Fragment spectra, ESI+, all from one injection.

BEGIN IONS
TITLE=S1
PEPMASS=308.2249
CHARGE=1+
99.084 68
104.067 54
135.079 64
171.103 58 C9H15O3+
178.126 90
179.108 70 C11H15O2+
192.141 143 C12H18NO+
193.125 999 C12H17O2+
194.129 78
290.213 175 C18H28NO2+
291.199 241 C18H27O3+
292.199 55
306.210 100
308.224 297 C18H30NO3+ precursor
END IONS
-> Composition C18H30NO3+; not identified further. Retention 5.8 min.

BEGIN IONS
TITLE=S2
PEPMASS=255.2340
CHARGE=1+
95.085 558 C7H11+
97.067 382 C6H9O+
99.080 349 C6H11O+
109.103 372 C8H13+
115.080 382
121.103 362 C9H13+
133.098 245
139.112 346 C9H15O+
149.137 349
163.152 248
167.145 313 C11H19O+
219.213 849 C16H27+
237.224 999 C16H29O+
255.235 881 C16H31O2+ precursor
END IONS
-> Composition C16H31O2+; not identified further. Retention 6.2 min.

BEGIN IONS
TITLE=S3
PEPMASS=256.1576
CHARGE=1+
105.036 251 C7H5O+
117.093 189 C6H13O2+
123.046 27
163.078 999 C10H11O2+
164.084 54
197.082 33
239.130 281 C13H19O4+
240.132 68
END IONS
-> Ion C13H22NO4+, likely [M+NH4]+ of C13H18O4; structure open. Class: Benzene and substituted derivatives. Retention 4.1 min.
Structure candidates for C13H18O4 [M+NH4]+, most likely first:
  28% 1-(2-hydroxypropoxy)propan-2-yl benzoate, CC(O)COCC(C)OC(=O)c1ccccc1
  9% 1-(1-hydroxypropan-2-yloxy)propan-2-yl benzoate, CC(CO)OCC(C)OC(=O)c1ccccc1
  7% 2-(2-hydroxypropoxy)propyl benzoate, CC(O)COC(C)COC(=O)c1ccccc1
  3% 2-(1-hydroxypropan-2-yloxy)propyl benzoate, CC(CO)OC(C)COC(=O)c1ccccc1
  53% none of these

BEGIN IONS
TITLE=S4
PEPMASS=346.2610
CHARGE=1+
109.103 65 C8H13+
119.089 77
137.100 76
142.125 85 C8H16NO+
155.110 302 C9H15O2+
160.135 147 C8H18NO2+
163.079 96
173.119 111 C9H17O3+
211.136 71
232.155 72 C11H22NO4+
293.213 97 C18H29O3+
309.209 71
311.227 84 C18H31O4+
346.261 999 C18H36NO5+ precursor
END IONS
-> Composition C18H36NO5+; not identified further. Retention 3.5 min.

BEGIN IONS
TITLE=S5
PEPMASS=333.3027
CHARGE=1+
85.103 120 C6H13+
89.062 275
99.120 110
107.073 81 C4H11O3+
113.140 76
127.151 43 C9H19+
133.088 286
149.063 231
149.087 41
150.064 78
151.099 999 C6H15O4+
152.103 47
271.277 44
333.306 169 C19H41O4+ precursor
END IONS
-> Composition C19H41O4+; not identified further. Class: Organooxygen compounds. Retention 6.8 min.

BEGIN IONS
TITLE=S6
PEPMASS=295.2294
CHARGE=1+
93.072 460 C7H9+
95.088 360 C7H11+
99.082 477 C6H11O+
107.086 353 C8H11+
109.103 424 C8H13+
125.099 385 C8H13O+
135.118 391 C10H15+
159.119 287 C12H15+
261.221 274
277.220 999 C18H29O2+
278.222 293
279.198 398 C17H27O3+
279.234 999
295.230 753 C18H31O3+ precursor
END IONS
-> Composition C18H31O3+; not identified further. Retention 5.3 min.

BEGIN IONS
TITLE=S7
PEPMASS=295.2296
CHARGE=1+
107.088 243 C8H11+
121.104 145
125.099 231 C8H13O+
133.101 188 C10H13+
147.122 260
161.133 156 C12H17+
179.140 218
189.116 207
233.133 181
259.210 158 C18H27O+
276.174 163
277.220 999 C18H29O2+
278.224 381
295.231 449 C18H31O3+ precursor
END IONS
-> Composition C18H31O3+; not identified further. Retention 4.2 min.

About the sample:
Species: Homo sapiens
MS platform: maXis
Preparation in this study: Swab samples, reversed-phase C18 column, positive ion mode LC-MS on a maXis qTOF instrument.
Method: C18 column, positive mode, maXis
Material: skin swab, chest
Dataset: Surferbiome Morocco
Accession: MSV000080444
